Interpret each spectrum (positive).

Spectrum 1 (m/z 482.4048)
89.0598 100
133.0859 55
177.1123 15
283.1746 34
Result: C25H56NO7+; most likely C25H52O7 as [M+NH4]+. No structure assigned. Observed at 441 s.
Possible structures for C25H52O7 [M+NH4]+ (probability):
  CCCCCCCCCCCCCOCCOCCOCCOCCOCCOCCO (0.28)
  CCCCCCCCCCCC(C)OCCOCCOCCOCCOCCOCCO (in silico) (0.06)
  something else (0.66)
Annotated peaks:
  m/z 283.1746 C12H27O7+

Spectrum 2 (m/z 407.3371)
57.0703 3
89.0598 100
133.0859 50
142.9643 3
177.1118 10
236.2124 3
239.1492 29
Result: Formula C22H46O6, ion [M+H]+. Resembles Laureth-5 (CCCCCCCCCCCCOCCOCCOCCOCCOCCO) but not peak for peak; possibly an isomer. The spectrum does not place double bonds or branches. Observed at 420 s.
Annotated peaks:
  m/z 239.1492 C10H23O6+
  m/z 57.0703 C4H9+

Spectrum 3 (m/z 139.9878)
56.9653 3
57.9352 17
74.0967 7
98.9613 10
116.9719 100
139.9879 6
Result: Unassigned. Observed at 438 s.

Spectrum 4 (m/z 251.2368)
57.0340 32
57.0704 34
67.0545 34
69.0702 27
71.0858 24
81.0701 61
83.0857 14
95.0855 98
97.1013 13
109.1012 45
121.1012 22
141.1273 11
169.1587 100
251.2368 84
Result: Composition C17H31O+; not identified further. Likely class: Organooxygen compounds. Observed at 410 s.
Annotated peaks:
  m/z 251.2368 C17H31O+ (precursor)
  m/z 169.1587 C11H21O+ loss of C6H10
  m/z 141.1273 C9H17O+
  m/z 121.1012 C9H13+
  m/z 109.1012 C8H13+
  m/z 97.1013 C7H13+
  m/z 95.0855 C7H11+
  m/z 83.0857 C6H11+
  m/z 81.0701 C6H9+
  m/z 71.0858 C5H11+
  m/z 69.0702 C5H9+
  m/z 67.0545 C5H7+
  m/z 57.0704 C4H9+
  m/z 57.0340 C3H5O+

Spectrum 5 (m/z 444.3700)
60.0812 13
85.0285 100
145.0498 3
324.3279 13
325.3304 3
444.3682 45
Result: Fragments are those of a acylcarnitine. Mass fits CAR 18:0;O, C25H49NO5, as [M+H]+. Observed at 395 s.
Annotated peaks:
  m/z 444.3682 C25H50NO5+ (precursor)
  m/z 85.0285 C4H5O2+
  m/z 60.0812 C3H10N+

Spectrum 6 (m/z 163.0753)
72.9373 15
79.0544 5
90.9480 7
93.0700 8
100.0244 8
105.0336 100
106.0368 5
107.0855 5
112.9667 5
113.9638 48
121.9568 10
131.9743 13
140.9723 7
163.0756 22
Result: Composition C10H11O2+; not identified further. Observed at 394 s.
Possible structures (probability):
  Benzoylacetone, CC(=O)CC(=O)c1ccccc1 as [M+H]+ (0.30)
  Allyl benzoate, C=CCOC(=O)c1ccccc1 as [M+H]+ (0.06)
  2-hydroxypropyl benzoate, CC(O)COC(=O)c1ccccc1 as [M+H-H2O]+ (0.05)
  3-hydroxypropyl benzoate, O=C(OCCCO)c1ccccc1 as [M+H-H2O]+ (0.03)
  something else (0.56)
Annotated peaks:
  m/z 163.0756 C10H11O2+ (precursor)
  m/z 107.0855 C8H11+ loss of C2O2
  m/z 105.0336 C7H5O+ loss of C3H6O
  m/z 93.0700 C7H9+ loss of C3H2O2
  m/z 79.0544 C6H7+ loss of C4H4O2

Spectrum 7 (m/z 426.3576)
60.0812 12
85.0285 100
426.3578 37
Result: Composition C25H48NO4+; not identified further. Likely class: Fatty Acyls. Observed at 410 s.
Annotated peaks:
  m/z 426.3578 C25H48NO4+ (precursor)
  m/z 85.0285 C4H5O2+
  m/z 60.0812 C3H10N+

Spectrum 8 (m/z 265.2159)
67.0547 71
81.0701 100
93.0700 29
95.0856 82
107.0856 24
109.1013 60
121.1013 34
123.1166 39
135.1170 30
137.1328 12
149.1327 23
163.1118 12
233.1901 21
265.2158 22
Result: Composition C17H29O2+; not identified further. Likely class: Fatty Acyls. Observed at 394 s.
Annotated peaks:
  m/z 265.2158 C17H29O2+ (precursor)
  m/z 233.1901 C16H25O+ loss of CH4O
  m/z 163.1118 C11H15O+
  m/z 149.1327 C11H17+
  m/z 137.1328 C10H17+
  m/z 135.1170 C10H15+
  m/z 123.1166 C9H15+
  m/z 121.1013 C9H13+
  m/z 109.1013 C8H13+
  m/z 107.0856 C8H11+
  m/z 95.0856 C7H11+
  m/z 93.0700 C7H9+
  m/z 81.0701 C6H9+
  m/z 67.0547 C5H7+

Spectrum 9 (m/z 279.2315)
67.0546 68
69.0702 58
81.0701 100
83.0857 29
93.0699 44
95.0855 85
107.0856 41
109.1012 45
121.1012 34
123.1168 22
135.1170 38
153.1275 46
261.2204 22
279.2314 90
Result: Composition C18H31O2+; not identified further. Observed at 414 s.
Annotated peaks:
  m/z 279.2314 C18H31O2+ (precursor)
  m/z 261.2204 C18H29O+ loss of H2O
  m/z 153.1275 C10H17O+
  m/z 135.1170 C10H15+
  m/z 123.1168 C9H15+
  m/z 121.1012 C9H13+
  m/z 109.1012 C8H13+
  m/z 107.0856 C8H11+
  m/z 95.0855 C7H11+
  m/z 93.0699 C7H9+
  m/z 83.0857 C6H11+
  m/z 81.0701 C6H9+
  m/z 69.0702 C5H9+
  m/z 67.0546 C5H7+

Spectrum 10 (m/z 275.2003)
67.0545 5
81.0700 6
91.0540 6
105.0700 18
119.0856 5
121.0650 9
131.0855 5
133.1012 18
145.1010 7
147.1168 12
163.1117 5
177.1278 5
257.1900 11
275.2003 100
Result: Composition C18H27O2+; not identified further. Likely class: Fatty Acyls. Observed at 417 s.
Annotated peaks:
  m/z 275.2003 C18H27O2+ (precursor)
  m/z 257.1900 C18H25O+ loss of H2O
  m/z 177.1278 C12H17O+ loss of C6H10O
  m/z 163.1117 C11H15O+
  m/z 147.1168 C11H15+
  m/z 145.1010 C11H13+
  m/z 133.1012 C10H13+
  m/z 131.0855 C10H11+
  m/z 121.0650 C8H9O+
  m/z 119.0856 C9H11+
  m/z 105.0700 C8H9+
  m/z 91.0540 C7H7+
  m/z 81.0700 C6H9+
  m/z 67.0545 C5H7+

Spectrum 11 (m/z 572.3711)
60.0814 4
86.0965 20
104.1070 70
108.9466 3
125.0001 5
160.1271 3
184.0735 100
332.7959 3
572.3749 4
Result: LPC 22:4, C30H54NO7P, [M+H]+; lysophosphatidylcholine by its class-specific fragments. The chain is known only by its carbons and double bonds. Observed at 390 s.
Annotated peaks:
  m/z 572.3749 C30H55NO7P+ (precursor)
  m/z 184.0735 C5H15NO4P+
  m/z 125.0001 C2H6O4P+
  m/z 104.1070 C5H14NO+
  m/z 86.0965 C5H12N+

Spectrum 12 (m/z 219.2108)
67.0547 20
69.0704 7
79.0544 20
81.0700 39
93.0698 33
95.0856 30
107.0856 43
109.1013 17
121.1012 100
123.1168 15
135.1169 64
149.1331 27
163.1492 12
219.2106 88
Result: Composition C16H27+; not identified further. Observed at 430 s.
Annotated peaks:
  m/z 219.2106 C16H27+ (precursor)
  m/z 149.1331 C11H17+ loss of C5H10
  m/z 135.1169 C10H15+ loss of C6H12
  m/z 123.1168 C9H15+ loss of C7H12
  m/z 121.1012 C9H13+ loss of C7H14
  m/z 109.1013 C8H13+
  m/z 107.0856 C8H11+
  m/z 95.0856 C7H11+
  m/z 93.0698 C7H9+
  m/z 81.0700 C6H9+
  m/z 79.0544 C6H7+
  m/z 69.0704 C5H9+
  m/z 67.0547 C5H7+

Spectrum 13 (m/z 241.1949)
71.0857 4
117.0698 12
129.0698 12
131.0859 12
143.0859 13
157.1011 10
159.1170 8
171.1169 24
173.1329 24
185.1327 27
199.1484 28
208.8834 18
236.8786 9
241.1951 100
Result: Composition C18H25+; not identified further. Observed at 392 s.
Annotated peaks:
  m/z 241.1951 C18H25+ (precursor)
  m/z 199.1484 C15H19+ loss of C3H6
  m/z 185.1327 C14H17+ loss of C4H8
  m/z 173.1329 C13H17+ loss of C5H8
  m/z 171.1169 C13H15+ loss of C5H10
  m/z 159.1170 C12H15+ loss of C6H10
  m/z 157.1011 C12H13+ loss of C6H12
  m/z 143.0859 C11H11+ loss of C7H14
  m/z 131.0859 C10H11+
  m/z 129.0698 C10H9+
  m/z 117.0698 C9H9+
  m/z 71.0857 C5H11+

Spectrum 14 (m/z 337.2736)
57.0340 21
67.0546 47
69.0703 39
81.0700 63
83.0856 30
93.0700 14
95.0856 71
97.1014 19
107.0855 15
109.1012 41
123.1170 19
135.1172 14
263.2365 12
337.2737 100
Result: Composition C21H37O3+; not identified further. Observed at 440 s.
Annotated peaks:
  m/z 337.2737 C21H37O3+ (precursor)
  m/z 263.2365 C18H31O+ loss of C3H6O2
  m/z 135.1172 C10H15+
  m/z 123.1170 C9H15+
  m/z 109.1012 C8H13+
  m/z 107.0855 C8H11+
  m/z 97.1014 C7H13+
  m/z 95.0856 C7H11+
  m/z 93.0700 C7H9+
  m/z 83.0856 C6H11+
  m/z 81.0700 C6H9+
  m/z 69.0703 C5H9+
  m/z 67.0546 C5H7+
  m/z 57.0340 C3H5O+

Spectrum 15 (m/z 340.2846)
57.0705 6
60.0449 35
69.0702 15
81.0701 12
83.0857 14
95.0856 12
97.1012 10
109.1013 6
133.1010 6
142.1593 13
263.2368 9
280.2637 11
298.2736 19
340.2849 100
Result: C20H38NO3+; most likely C20H37NO3 as [M+H]+. No structure assigned. Observed at 433 s.
Annotated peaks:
  m/z 340.2849 C20H38NO3+ (precursor)
  m/z 298.2736 C18H36NO2+ loss of C2H2O
  m/z 280.2637 C18H34NO+ loss of C2H4O2
  m/z 263.2368 C18H31O+ loss of C2H7NO2
  m/z 142.1593 C9H20N+
  m/z 133.1010 C10H13+
  m/z 109.1013 C8H13+
  m/z 97.1012 C7H13+
  m/z 95.0856 C7H11+
  m/z 83.0857 C6H11+
  m/z 81.0701 C6H9+
  m/z 69.0702 C5H9+
  m/z 60.0449 C2H6NO+
  m/z 57.0705 C4H9+

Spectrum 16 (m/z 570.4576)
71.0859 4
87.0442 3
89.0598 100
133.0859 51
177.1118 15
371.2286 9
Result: C29H64NO9+; most likely C29H60O9 as [M+NH4]+. No structure assigned. Likely class: Organooxygen compounds. Observed at 437 s.
Possible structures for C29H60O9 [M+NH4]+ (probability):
  CCCCCCCCCCCC(C)OCCOCCOCCOCCOCCOCCOCCOCCO (0.26)
  CCCCCCCCCCCCCOCCOCCOCCOCCOCCOCCOCCOCCO (0.14)
  CCCCCCCCCCC(CC)OCCOCCOCCOCCOCCOCCOCCOCCO (in silico) (0.04)
  CCCCCCC(CCCCCC)OCCOCCOCCOCCOCCOCCOCCOCCO (in silico) (0.03)
  something else (0.53)
Annotated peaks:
  m/z 371.2286 C16H35O9+
  m/z 177.1118 C8H17O4+
  m/z 133.0859 C6H13O3+
  m/z 89.0598 C4H9O2+
  m/z 71.0859 C5H11+

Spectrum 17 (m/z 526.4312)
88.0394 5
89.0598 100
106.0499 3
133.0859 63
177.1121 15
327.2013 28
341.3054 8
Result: C27H60NO8+; most likely C27H56O8 as [M+NH4]+. No structure assigned. Likely class: Organooxygen compounds. Observed at 440 s.
Possible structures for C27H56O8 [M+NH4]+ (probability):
  CCCCCCCCCCCCCOCCOCCOCCOCCOCCOCCOCCO (0.19)
  CCCCCCCCCCCC(C)OCCOCCOCCOCCOCCOCCOCCO (in silico) (0.10)
  something else (0.71)
Annotated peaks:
  m/z 327.2013 C14H31O8+

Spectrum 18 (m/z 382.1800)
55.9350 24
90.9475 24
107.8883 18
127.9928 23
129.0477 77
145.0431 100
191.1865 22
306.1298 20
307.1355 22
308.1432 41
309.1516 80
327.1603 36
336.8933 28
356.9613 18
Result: Unknown. Observed at 431 s.

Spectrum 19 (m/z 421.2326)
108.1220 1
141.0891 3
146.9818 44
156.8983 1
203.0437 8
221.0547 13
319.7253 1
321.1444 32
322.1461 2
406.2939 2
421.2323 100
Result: C18H39NaO7P+; most likely C18H39O7P as [M+Na]+. No structure assigned. Likely class: Organic phosphoric acids and derivatives. Observed at 392 s.
Possible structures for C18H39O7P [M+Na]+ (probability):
  Tri(butoxyethyl)phosphate, CCCCOCCOP(=O)(OCCOCCCC)OCCOCCCC (0.17)
  something else (0.83)
Annotated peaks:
  m/z 421.2323 C18H39NaO7P+ (precursor)
  m/z 321.1444 C12H27NaO6P+
  m/z 221.0547 C6H15NaO5P+
  m/z 203.0437 C6H13NaO4P+
  m/z 146.9818 C2H5NaO4P+
  m/z 141.0891 C6H14NaO2+

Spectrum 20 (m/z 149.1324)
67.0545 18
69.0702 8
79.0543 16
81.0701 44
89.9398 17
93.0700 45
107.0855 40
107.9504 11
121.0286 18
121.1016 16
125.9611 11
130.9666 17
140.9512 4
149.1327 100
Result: Composition C11H17+; not identified further. Observed at 396 s.
Annotated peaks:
  m/z 149.1327 C11H17+ (precursor)
  m/z 121.1016 C9H13+ loss of C2H4
  m/z 107.0855 C8H11+ loss of C3H6
  m/z 93.0700 C7H9+ loss of C4H8
  m/z 81.0701 C6H9+ loss of C5H8
  m/z 79.0543 C6H7+ loss of C5H10
  m/z 69.0702 C5H9+ loss of C6H8
  m/z 67.0545 C5H7+ loss of C6H10

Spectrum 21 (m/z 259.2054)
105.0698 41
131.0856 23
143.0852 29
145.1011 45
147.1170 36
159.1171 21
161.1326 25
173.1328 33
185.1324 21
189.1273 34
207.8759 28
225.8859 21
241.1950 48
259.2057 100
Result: Composition C18H27O+; not identified further. Likely class: Fatty Acyls. Observed at 390 s.
Annotated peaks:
  m/z 259.2057 C18H27O+ (precursor)
  m/z 241.1950 C18H25+ loss of H2O
  m/z 189.1273 C13H17O+ loss of C5H10
  m/z 185.1324 C14H17+ loss of C4H10O
  m/z 173.1328 C13H17+ loss of C5H10O
  m/z 161.1326 C12H17+ loss of C6H10O
  m/z 159.1171 C12H15+
  m/z 147.1170 C11H15+
  m/z 145.1011 C11H13+
  m/z 143.0852 C11H11+
  m/z 131.0856 C10H11+
  m/z 105.0698 C8H9+

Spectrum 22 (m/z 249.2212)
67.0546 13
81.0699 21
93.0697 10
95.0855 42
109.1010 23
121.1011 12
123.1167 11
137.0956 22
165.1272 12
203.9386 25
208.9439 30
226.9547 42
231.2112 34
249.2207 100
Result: Composition C17H29O+; not identified further. Observed at 390 s.
Annotated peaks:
  m/z 249.2207 C17H29O+ (precursor)
  m/z 231.2112 C17H27+ loss of H2O
  m/z 165.1272 C11H17O+ loss of C6H12
  m/z 137.0956 C9H13O+
  m/z 123.1167 C9H15+
  m/z 121.1011 C9H13+
  m/z 109.1010 C8H13+
  m/z 95.0855 C7H11+
  m/z 93.0697 C7H9+
  m/z 81.0699 C6H9+
  m/z 67.0546 C5H7+

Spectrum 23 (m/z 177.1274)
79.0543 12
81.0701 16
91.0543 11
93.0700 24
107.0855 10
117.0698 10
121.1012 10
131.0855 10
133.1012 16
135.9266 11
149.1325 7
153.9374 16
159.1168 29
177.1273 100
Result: Composition C12H17O+; not identified further. Observed at 398 s.
Annotated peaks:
  m/z 177.1273 C12H17O+ (precursor)
  m/z 159.1168 C12H15+ loss of H2O
  m/z 149.1325 C11H17+ loss of CO
  m/z 133.1012 C10H13+ loss of C2H4O
  m/z 131.0855 C10H11+ loss of C2H6O
  m/z 121.1012 C9H13+ loss of C3H4O
  m/z 117.0698 C9H9+ loss of C3H8O
  m/z 107.0855 C8H11+ loss of C4H6O
  m/z 93.0700 C7H9+ loss of C5H8O
  m/z 91.0543 C7H7+ loss of C5H10O
  m/z 81.0701 C6H9+ loss of C6H8O
  m/z 79.0543 C6H7+ loss of C6H10O

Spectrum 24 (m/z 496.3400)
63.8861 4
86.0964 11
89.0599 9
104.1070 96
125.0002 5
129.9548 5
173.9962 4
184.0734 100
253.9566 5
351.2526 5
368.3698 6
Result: [M+H]+ of LPC 16:0, C24H50NO7P (rule-based lipid annotation). The spectrum gives chain length, not branching or attachment site. Observed at 397 s.
Annotated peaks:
  m/z 351.2526 C21H35O4+
  m/z 184.0734 C5H15NO4P+
  m/z 125.0002 C2H6O4P+
  m/z 104.1070 C5H14NO+
  m/z 86.0964 C5H12N+

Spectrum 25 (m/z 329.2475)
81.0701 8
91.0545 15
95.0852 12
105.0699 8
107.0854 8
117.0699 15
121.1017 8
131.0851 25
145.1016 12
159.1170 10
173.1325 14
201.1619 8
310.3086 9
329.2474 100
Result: Composition C22H33O2+; not identified further. Observed at 387 s.
Annotated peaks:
  m/z 329.2474 C22H33O2+ (precursor)
  m/z 173.1325 C13H17+
  m/z 159.1170 C12H15+
  m/z 145.1016 C11H13+
  m/z 131.0851 C10H11+
  m/z 121.1017 C9H13+
  m/z 117.0699 C9H9+
  m/z 107.0854 C8H11+
  m/z 105.0699 C8H9+
  m/z 95.0852 C7H11+
  m/z 91.0545 C7H7+
  m/z 81.0701 C6H9+

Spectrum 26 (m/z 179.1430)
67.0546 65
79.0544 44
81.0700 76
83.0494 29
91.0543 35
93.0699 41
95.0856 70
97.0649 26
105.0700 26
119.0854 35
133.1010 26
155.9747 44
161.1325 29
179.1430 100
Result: Composition C12H19O+; not identified further. Observed at 388 s.
Annotated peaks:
  m/z 179.1430 C12H19O+ (precursor)
  m/z 161.1325 C12H17+ loss of H2O
  m/z 133.1010 C10H13+ loss of C2H6O
  m/z 119.0854 C9H11+ loss of C3H8O
  m/z 105.0700 C8H9+ loss of C4H10O
  m/z 97.0649 C6H9O+ loss of C6H10
  m/z 95.0856 C7H11+ loss of C5H8O
  m/z 93.0699 C7H9+ loss of C5H10O
  m/z 91.0543 C7H7+ loss of C5H12O
  m/z 83.0494 C5H7O+ loss of C7H12
  m/z 81.0700 C6H9+ loss of C6H10O
  m/z 79.0544 C6H7+
  m/z 67.0546 C5H7+

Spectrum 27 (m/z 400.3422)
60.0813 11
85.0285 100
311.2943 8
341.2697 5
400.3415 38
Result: Composition C23H46NO4+; not identified further. Observed at 398 s.
Annotated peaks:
  m/z 400.3415 C23H46NO4+ (precursor)
  m/z 341.2697 C20H37O4+ loss of C3H9N
  m/z 311.2943 C20H39O2+ loss of C3H7NO2
  m/z 85.0285 C4H5O2+
  m/z 60.0813 C3H10N+

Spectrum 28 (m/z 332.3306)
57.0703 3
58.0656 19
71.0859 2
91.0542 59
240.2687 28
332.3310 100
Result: Composition C23H42N+; not identified further. Likely class: Benzene and substituted derivatives. Observed at 411 s.
Annotated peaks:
  m/z 332.3310 C23H42N+ (precursor)
  m/z 240.2687 C16H34N+ loss of C7H8
  m/z 91.0542 C7H7+
  m/z 58.0656 C3H8N+
  m/z 57.0703 C4H9+

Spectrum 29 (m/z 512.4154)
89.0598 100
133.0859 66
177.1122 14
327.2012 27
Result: C26H58NO8+; most likely C26H54O8 as [M+NH4]+. No structure assigned. Observed at 417 s.
Possible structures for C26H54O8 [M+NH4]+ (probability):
  Dodecylheptaglycol, CCCCCCCCCCCCOCCOCCOCCOCCOCCOCCOCCO (0.30)
  CCCCCCCCCCC(C)OCCOCCOCCOCCOCCOCCOCCO (in silico) (0.05)
  something else (0.65)
Annotated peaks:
  m/z 327.2012 C14H31O8+
  m/z 177.1122 C8H17O4+
  m/z 133.0859 C6H13O3+
  m/z 89.0598 C4H9O2+

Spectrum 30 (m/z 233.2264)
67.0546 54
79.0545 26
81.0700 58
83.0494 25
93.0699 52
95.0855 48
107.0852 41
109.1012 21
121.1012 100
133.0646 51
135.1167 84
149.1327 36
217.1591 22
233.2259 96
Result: Composition C17H29+; not identified further. Observed at 413 s.
Possible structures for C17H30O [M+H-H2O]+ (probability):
  heptadeca-7,9,12-trien-6-ol, CCCCC=CCC=CC=CC(O)CCCCC (0.08)
  C=CCCCCCC(O)C=CC=CCCCCC (in silico) (0.04)
  something else (0.88)
Annotated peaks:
  m/z 233.2259 C17H29+ (precursor)
  m/z 149.1327 C11H17+ loss of C6H12
  m/z 135.1167 C10H15+ loss of C7H14
  m/z 121.1012 C9H13+
  m/z 109.1012 C8H13+
  m/z 107.0852 C8H11+
  m/z 95.0855 C7H11+
  m/z 93.0699 C7H9+
  m/z 81.0700 C6H9+
  m/z 79.0545 C6H7+
  m/z 67.0546 C5H7+

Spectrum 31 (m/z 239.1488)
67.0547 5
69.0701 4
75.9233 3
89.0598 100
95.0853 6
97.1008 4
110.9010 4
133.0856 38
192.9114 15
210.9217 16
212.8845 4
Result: Composition C10H23O6+; not identified further. Likely class: Organooxygen compounds. Possibly formed in the source. Observed at 421 s.
Annotated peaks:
  m/z 133.0856 C6H13O3+
  m/z 97.1008 C7H13+
  m/z 95.0853 C7H11+
  m/z 89.0598 C4H9O2+
  m/z 67.0547 C5H7+

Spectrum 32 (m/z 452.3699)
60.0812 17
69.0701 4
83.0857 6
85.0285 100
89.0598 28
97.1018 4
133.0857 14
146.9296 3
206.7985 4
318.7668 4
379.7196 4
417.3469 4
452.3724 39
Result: Composition C27H50NO4+; not identified further. Likely class: Fatty Acyls. Observed at 420 s.
Annotated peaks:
  m/z 452.3724 C27H50NO4+ (precursor)
  m/z 85.0285 C4H5O2+
  m/z 83.0857 C6H11+
  m/z 69.0701 C5H9+
  m/z 60.0812 C3H10N+

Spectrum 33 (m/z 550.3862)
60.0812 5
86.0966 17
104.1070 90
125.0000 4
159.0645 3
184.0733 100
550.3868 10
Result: Fragments are those of a lysophosphatidylcholine. Mass fits LPC 20:1, C28H56NO7P, as [M+H]+. The chain is known only by its carbons and double bonds. Observed at 418 s.
Annotated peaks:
  m/z 550.3868 C28H57NO7P+ (precursor)
  m/z 184.0733 C5H15NO4P+
  m/z 125.0000 C2H6O4P+
  m/z 104.1070 C5H14NO+
  m/z 86.0966 C5H12N+
  m/z 60.0812 C3H10N+

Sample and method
Sample origin: Mus musculus
Instrument: Q Exactive
Preparation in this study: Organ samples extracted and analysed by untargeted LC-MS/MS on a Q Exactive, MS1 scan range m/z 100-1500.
Sample metadata: sex: female
Study: ABX 3D Mouse Plates 22-28
Tags: 3DMouse
